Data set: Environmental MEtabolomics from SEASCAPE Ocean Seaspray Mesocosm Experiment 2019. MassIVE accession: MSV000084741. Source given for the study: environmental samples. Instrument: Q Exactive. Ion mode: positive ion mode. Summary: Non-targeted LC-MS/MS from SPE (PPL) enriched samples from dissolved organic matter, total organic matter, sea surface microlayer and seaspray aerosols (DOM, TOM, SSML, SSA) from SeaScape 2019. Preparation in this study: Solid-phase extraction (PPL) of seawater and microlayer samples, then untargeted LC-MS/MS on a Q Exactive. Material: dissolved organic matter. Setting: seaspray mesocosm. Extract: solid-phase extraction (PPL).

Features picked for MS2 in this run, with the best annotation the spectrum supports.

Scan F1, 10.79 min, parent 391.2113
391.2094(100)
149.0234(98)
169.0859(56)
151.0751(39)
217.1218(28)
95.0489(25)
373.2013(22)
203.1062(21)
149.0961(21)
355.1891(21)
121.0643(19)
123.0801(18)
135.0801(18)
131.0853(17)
The ion is C22H31O6+.
Fragment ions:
391.2094 = C22H31O6+ (precursor)
373.2013 = C22H29O5+ (loss of H2O)
355.1891 = C22H27O4+ (loss of 2 H2O)
217.1218 = C14H17O2+
203.1062 = C13H15O2+
169.0859 = C9H13O3+
151.0751 = C9H11O2+
149.0961 = C10H13O+
149.0234 = C8H5O3+
135.0801 = C9H11O+
131.0853 = C10H11+
123.0801 = C8H11O+
121.0643 = C8H9O+
95.0489 = C6H7O+

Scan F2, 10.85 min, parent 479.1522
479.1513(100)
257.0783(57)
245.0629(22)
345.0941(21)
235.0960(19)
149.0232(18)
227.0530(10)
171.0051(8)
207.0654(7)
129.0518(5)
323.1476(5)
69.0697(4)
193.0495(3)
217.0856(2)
C21H28NaO11+; most likely C21H28O11 as [M+Na]+. No structure assigned.
Fragment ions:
479.1513 = C21H28NaO11+ (precursor)
345.0941 = C16H18NaO7+
323.1476 = C17H23O6+
257.0783 = C13H14NaO4+
245.0629 = C8H14NaO7+
235.0960 = C13H15O4+
227.0530 = C8H12NaO6+
217.0856 = C13H13O3+
207.0654 = C11H11O4+
193.0495 = C10H9O4+
149.0232 = C8H5O3+
129.0518 = C4H10NaO3+
69.0697 = C5H9+

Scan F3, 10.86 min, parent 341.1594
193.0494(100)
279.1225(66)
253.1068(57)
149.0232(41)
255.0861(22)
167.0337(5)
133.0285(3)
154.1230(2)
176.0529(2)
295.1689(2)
C17H25O7+; most likely C17H24O7 as [M+H]+. No structure assigned.
Fragment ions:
279.1225 = C15H19O5+ (loss of C2H6O2)
255.0861 = C12H15O6+ (loss of C5H10O)
253.1068 = C13H17O5+ (loss of C4H8O2)
193.0494 = C10H9O4+
167.0337 = C8H7O4+
149.0232 = C8H5O3+

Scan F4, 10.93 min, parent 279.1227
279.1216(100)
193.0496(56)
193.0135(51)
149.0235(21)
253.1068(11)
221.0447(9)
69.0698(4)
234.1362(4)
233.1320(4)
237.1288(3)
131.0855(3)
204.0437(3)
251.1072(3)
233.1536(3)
The ion is C15H19O5+.
Candidates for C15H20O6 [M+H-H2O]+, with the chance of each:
CC(C)(CO)COC(=O)c1ccc(C(=O)OCCO)cc1 (16%)
something else (84%)
Fragment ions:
279.1216 = C15H19O5+ (precursor)
253.1068 = C13H17O5+ (loss of C2H2)
221.0447 = C11H9O5+ (loss of C4H10)
193.0496 = C10H9O4+ (loss of C5H10O)
193.0135 = C9H5O5+ (loss of C6H14)
149.0235 = C8H5O3+
131.0855 = C10H11+
69.0698 = C5H9+

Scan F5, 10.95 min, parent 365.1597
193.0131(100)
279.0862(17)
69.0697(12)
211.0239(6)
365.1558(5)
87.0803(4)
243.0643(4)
Ion formula probably C19H25O7+.
Fragment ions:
365.1558 = C19H25O7+ (precursor)
279.0862 = C14H15O6+ (loss of C5H10O)
211.0239 = C9H7O6+
193.0131 = C9H5O5+
69.0697 = C5H9+

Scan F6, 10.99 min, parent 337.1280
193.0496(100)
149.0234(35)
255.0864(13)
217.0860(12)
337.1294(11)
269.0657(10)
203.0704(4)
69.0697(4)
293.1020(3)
Ion formula probably C17H21O7+.
Fragment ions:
337.1294 = C17H21O7+ (precursor)
269.0657 = C12H13O7+ (loss of C5H8)
255.0864 = C12H15O6+ (loss of C5H6O)
217.0860 = C13H13O3+
203.0704 = C12H11O3+
193.0496 = C10H9O4+
149.0234 = C8H5O3+

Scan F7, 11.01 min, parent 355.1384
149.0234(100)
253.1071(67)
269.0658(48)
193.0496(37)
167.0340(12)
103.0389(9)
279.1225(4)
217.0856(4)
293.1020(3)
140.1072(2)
C17H23O8+; most likely C17H22O8 as [M+H]+. No structure assigned. Likely class: Benzene and substituted derivatives.
Fragment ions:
279.1225 = C15H19O5+ (loss of C2H4O3)
269.0658 = C12H13O7+ (loss of C5H10O)
253.1071 = C13H17O5+
193.0496 = C10H9O4+
167.0340 = C8H7O4+
149.0234 = C8H5O3+
103.0389 = C4H7O3+

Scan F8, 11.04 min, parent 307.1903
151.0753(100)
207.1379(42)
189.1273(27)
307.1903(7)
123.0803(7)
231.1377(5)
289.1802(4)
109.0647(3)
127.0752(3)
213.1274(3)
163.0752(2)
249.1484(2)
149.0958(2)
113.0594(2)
The ion is C18H27O4+.
Fragment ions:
307.1903 = C18H27O4+ (precursor)
289.1802 = C18H25O3+ (loss of H2O)
231.1377 = C15H19O2+ (loss of C3H8O2)
207.1379 = C13H19O2+
189.1273 = C13H17O+
151.0753 = C9H11O2+
123.0803 = C8H11O+

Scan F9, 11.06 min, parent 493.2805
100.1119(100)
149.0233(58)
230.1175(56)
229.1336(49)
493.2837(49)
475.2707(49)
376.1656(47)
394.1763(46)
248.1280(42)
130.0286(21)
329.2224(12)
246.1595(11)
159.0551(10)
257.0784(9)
The ion is C28H37N4O4+.
Fragment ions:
493.2837 = C28H37N4O4+ (precursor)
475.2707 = C28H35N4O3+ (loss of H2O)
394.1763 = C22H24N3O4+ (loss of C6H13N)
376.1656 = C22H22N3O3+
329.2224 = C20H29N2O2+
248.1280 = C14H18NO3+
246.1595 = C14H20N3O+
230.1175 = C14H16NO2+
229.1336 = C14H17N2O+
159.0551 = C9H7N2O+
149.0233 = C8H5O3+
100.1119 = C6H14N+

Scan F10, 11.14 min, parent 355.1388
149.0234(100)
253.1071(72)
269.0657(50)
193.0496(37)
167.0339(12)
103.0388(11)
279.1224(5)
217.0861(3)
C17H23O8+; most likely C17H22O8 as [M+H]+. No structure assigned. Likely class: Benzene and substituted derivatives.
Fragment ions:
279.1224 = C15H19O5+ (loss of C2H4O3)
269.0657 = C12H13O7+ (loss of C5H10O)
253.1071 = C13H17O5+
193.0496 = C10H9O4+
167.0339 = C8H7O4+
149.0234 = C8H5O3+
103.0388 = C4H7O3+

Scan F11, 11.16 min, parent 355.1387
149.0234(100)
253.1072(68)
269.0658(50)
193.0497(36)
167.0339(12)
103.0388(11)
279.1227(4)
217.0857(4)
C17H23O8+; most likely C17H22O8 as [M+H]+. No structure assigned.
Fragment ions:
279.1227 = C15H19O5+ (loss of C2H4O3)
269.0658 = C12H13O7+ (loss of C5H10O)
253.1072 = C13H17O5+
193.0497 = C10H9O4+
167.0339 = C8H7O4+
149.0234 = C8H5O3+
103.0388 = C4H7O3+

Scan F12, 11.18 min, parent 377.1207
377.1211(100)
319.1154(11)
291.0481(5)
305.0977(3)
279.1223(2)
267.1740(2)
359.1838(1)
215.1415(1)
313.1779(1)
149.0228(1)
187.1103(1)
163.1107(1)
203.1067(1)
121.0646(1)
The ion is C17H22NaO8+.
Fragment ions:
377.1211 = C17H22NaO8+ (precursor)
319.1154 = C15H20NaO6+ (loss of C2H2O2)
291.0481 = C12H12NaO7+ (loss of C5H10O)
279.1223 = C15H19O5+ (loss of C2H3NaO3)
203.1067 = C13H15O2+
163.1107 = C11H15O+
149.0228 = C8H5O3+
121.0646 = C8H9O+

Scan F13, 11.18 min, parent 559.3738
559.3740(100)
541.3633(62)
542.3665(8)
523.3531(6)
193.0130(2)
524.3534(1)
Ion formula probably C32H51N2O6+.
Candidates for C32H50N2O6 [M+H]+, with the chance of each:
CC1CC(C)CC(C)C(O)C(C#N)=CC=CCC(C2CCCC2C(=O)N2CCOCC2)OC(=O)CC(O)C(C)C1 (12%)
CC1(C)CC(C(CC(=O)O)NC(=O)CON=C2C=C3CCC4C(CCC5(C)C4CCC5(C)O)C3(C)CC2)CCO1 (4%)
something else (84%)
Fragment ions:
559.3740 = C32H51N2O6+ (precursor)
541.3633 = C32H49N2O5+ (loss of H2O)
523.3531 = C32H47N2O4+ (loss of 2 H2O)

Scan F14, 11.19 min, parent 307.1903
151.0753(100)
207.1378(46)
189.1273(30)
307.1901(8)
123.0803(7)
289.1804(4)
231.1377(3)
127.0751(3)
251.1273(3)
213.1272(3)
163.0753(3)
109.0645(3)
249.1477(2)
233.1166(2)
The ion is C18H27O4+.
Fragment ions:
307.1901 = C18H27O4+ (precursor)
207.1378 = C13H19O2+
189.1273 = C13H17O+
151.0753 = C9H11O2+
123.0803 = C8H11O+

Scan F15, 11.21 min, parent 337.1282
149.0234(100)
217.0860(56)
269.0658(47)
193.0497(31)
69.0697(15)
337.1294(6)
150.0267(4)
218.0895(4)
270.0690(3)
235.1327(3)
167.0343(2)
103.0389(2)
C17H21O7+; most likely C17H20O7 as [M+H]+. No structure assigned.
Fragment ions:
337.1294 = C17H21O7+ (precursor)
269.0658 = C12H13O7+ (loss of C5H8)
217.0860 = C13H13O3+
193.0497 = C10H9O4+
149.0234 = C8H5O3+
69.0697 = C5H9+

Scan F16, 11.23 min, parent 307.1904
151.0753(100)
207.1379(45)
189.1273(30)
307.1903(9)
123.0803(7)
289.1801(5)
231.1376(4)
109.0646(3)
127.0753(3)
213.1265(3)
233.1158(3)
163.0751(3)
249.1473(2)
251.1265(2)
The ion is C18H27O4+.
Fragment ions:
307.1903 = C18H27O4+ (precursor)
289.1801 = C18H25O3+ (loss of H2O)
207.1379 = C13H19O2+
189.1273 = C13H17O+
151.0753 = C9H11O2+
123.0803 = C8H11O+

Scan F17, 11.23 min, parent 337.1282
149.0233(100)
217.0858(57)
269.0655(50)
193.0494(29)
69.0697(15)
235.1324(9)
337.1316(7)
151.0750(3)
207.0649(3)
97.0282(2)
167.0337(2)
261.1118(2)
The ion is C17H21O7+.
Fragment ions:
337.1316 = C17H21O7+ (precursor)
269.0655 = C12H13O7+ (loss of C5H8)
235.1324 = C14H19O3+
217.0858 = C13H13O3+
193.0494 = C10H9O4+
149.0233 = C8H5O3+
69.0697 = C5H9+

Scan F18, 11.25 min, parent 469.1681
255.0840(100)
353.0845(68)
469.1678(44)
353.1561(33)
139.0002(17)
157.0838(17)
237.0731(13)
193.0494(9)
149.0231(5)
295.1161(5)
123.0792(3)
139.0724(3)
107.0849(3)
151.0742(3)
C20H30NaO11+; most likely C20H30O11 as [M+Na]+. No structure assigned. Likely class: Carboxylic acids and derivatives.
Fragment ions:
469.1678 = C20H30NaO11+ (precursor)
353.1561 = C16H26NaO7+
353.0845 = C14H18NaO9+
295.1161 = C15H19O6+
255.0840 = C10H16NaO6+
237.0731 = C10H14NaO5+
193.0494 = C10H9O4+
157.0838 = C6H14NaO3+
149.0231 = C8H5O3+
139.0002 = C4H4NaO4+

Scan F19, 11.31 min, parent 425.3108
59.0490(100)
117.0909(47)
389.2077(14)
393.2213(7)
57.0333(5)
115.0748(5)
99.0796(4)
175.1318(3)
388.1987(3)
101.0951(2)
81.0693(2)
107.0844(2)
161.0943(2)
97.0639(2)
[M+H]+, C21H44O8, CC(O)COC(C)COC(C)COC(C)COC(C)COC(C)COC(C)CO, PPG (7) [level 2].
Fragment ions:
175.1318 = C9H19O3+
117.0909 = C6H13O2+
115.0748 = C6H11O2+
99.0796 = C6H11O+
59.0490 = C3H7O+
57.0333 = C3H5O+

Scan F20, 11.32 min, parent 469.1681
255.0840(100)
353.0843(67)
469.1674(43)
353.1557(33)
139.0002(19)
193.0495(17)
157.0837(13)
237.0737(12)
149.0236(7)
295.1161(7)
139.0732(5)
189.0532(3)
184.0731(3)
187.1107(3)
C20H30NaO11+; most likely C20H30O11 as [M+Na]+. No structure assigned.
Fragment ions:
469.1674 = C20H30NaO11+ (precursor)
353.1557 = C16H26NaO7+
353.0843 = C14H18NaO9+
295.1161 = C15H19O6+
255.0840 = C10H16NaO6+
237.0737 = C10H14NaO5+
193.0495 = C10H9O4+
157.0837 = C6H14NaO3+
149.0236 = C8H5O3+
139.0732 = C6H12NaO2+
139.0002 = C4H4NaO4+

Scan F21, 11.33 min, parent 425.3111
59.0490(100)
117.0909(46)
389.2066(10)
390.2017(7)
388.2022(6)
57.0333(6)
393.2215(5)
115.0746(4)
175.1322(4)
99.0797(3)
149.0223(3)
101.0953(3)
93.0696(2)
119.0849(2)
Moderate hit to PPG (7), CC(O)COC(C)COC(C)COC(C)COC(C)COC(C)COC(C)CO; C21H44O8 as [M+H]+. The formula is firmer than the structure.
Fragment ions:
175.1322 = C9H19O3+
117.0909 = C6H13O2+
115.0746 = C6H11O2+
99.0797 = C6H11O+
59.0490 = C3H7O+
57.0333 = C3H5O+

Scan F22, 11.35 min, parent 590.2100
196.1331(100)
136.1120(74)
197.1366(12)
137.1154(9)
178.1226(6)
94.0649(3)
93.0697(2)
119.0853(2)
Unassigned.

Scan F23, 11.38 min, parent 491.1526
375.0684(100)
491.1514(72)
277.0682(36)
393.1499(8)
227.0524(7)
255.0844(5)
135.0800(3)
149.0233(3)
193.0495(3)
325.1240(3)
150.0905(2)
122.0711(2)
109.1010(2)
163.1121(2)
C22H28NaO11+; most likely C22H28O11 as [M+Na]+. No structure assigned.
Fragment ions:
491.1514 = C22H28NaO11+ (precursor)
393.1499 = C18H26NaO8+ (loss of C4H2O3)
375.0684 = C16H16NaO9+
277.0682 = C12H14NaO6+
255.0844 = C10H16NaO6+
227.0524 = C8H12NaO6+

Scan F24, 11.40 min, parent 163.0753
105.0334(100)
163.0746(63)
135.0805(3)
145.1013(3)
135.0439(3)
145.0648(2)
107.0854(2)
The ion is C10H11O2+.
Fragment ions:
163.0746 = C10H11O2+ (precursor)
105.0334 = C7H5O+ (loss of C3H6O)

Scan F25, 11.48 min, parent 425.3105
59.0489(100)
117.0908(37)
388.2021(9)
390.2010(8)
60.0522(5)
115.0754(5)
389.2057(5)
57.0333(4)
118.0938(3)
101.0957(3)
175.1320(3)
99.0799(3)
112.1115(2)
Level 2: PPG (7) | C21H44O8 | [M+H]+ | CC(O)COC(C)COC(C)COC(C)COC(C)COC(C)COC(C)CO.
Fragment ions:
175.1320 = C9H19O3+
117.0908 = C6H13O2+
115.0754 = C6H11O2+
59.0489 = C3H7O+
57.0333 = C3H5O+

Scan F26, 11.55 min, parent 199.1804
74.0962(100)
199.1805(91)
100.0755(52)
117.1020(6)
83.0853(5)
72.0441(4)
C11H23N2O+; most likely C11H22N2O as [M+H]+. No structure assigned.
Candidates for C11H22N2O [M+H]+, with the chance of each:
3-cyclohexyl-1,1-diethylurea, CCN(CC)C(=O)NC1CCCCC1 (20%)
something else (80%)
Fragment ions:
199.1805 = C11H23N2O+ (precursor)
117.1020 = C5H13N2O+ (loss of C6H10)
100.0755 = C5H10NO+ (loss of C6H13N)
83.0853 = C6H11+
74.0962 = C4H12N+

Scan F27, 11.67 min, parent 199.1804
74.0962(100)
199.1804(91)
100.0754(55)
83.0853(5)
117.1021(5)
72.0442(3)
C11H23N2O+; most likely C11H22N2O as [M+H]+. No structure assigned.
Candidates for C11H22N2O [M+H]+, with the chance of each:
3-cyclohexyl-1,1-diethylurea, CCN(CC)C(=O)NC1CCCCC1 (20%)
something else (80%)
Fragment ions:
199.1804 = C11H23N2O+ (precursor)
117.1021 = C5H13N2O+ (loss of C6H10)
100.0754 = C5H10NO+ (loss of C6H13N)
83.0853 = C6H11+
74.0962 = C4H12N+

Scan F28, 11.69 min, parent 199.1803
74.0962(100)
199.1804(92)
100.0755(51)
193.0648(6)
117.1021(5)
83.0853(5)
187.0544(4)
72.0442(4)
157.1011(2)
C11H23N2O+; most likely C11H22N2O as [M+H]+. No structure assigned.
Candidates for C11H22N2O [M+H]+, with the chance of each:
3-cyclohexyl-1,1-diethylurea, CCN(CC)C(=O)NC1CCCCC1 (20%)
something else (80%)
Fragment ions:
199.1804 = C11H23N2O+ (precursor)
117.1021 = C5H13N2O+ (loss of C6H10)
100.0755 = C5H10NO+ (loss of C6H13N)
83.0853 = C6H11+
74.0962 = C4H12N+

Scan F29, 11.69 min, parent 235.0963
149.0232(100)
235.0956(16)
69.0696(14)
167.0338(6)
The ion is C13H15O4+.
Candidates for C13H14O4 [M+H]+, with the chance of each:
O=C1OCCCCCOC(=O)c2ccccc21 (9%)
4,4-dimethyl-3,5-dihydro-2,6-benzodioxonine-1,7-dione, CC1(C)COC(=O)c2ccccc2C(=O)OC1 (5%)
CC1(C)COC(=O)c2cccc(c2)C(=O)OC1 (4%)
something else (82%)
Fragment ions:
235.0956 = C13H15O4+ (precursor)
167.0338 = C8H7O4+ (loss of C5H8)
149.0232 = C8H5O3+ (loss of C5H10O)
69.0696 = C5H9+

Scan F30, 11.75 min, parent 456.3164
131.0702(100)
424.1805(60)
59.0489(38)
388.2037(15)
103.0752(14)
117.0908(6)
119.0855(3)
C21H46NO9+; most likely C21H42O9 as [M+NH4]+. No structure assigned.
Candidates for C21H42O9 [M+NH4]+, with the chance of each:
CC(O)COC(C)COC(C)COC(C)COC(C)COC(C)COC(C)C(=O)O (in silico) (14%)
CC(O)COC(C)COC(C)COC(C)COC(C)COC(C)COCCC(=O)O (5%)
something else (81%)
Fragment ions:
131.0702 = C6H11O3+
117.0908 = C6H13O2+
103.0752 = C5H11O2+
59.0489 = C3H7O+
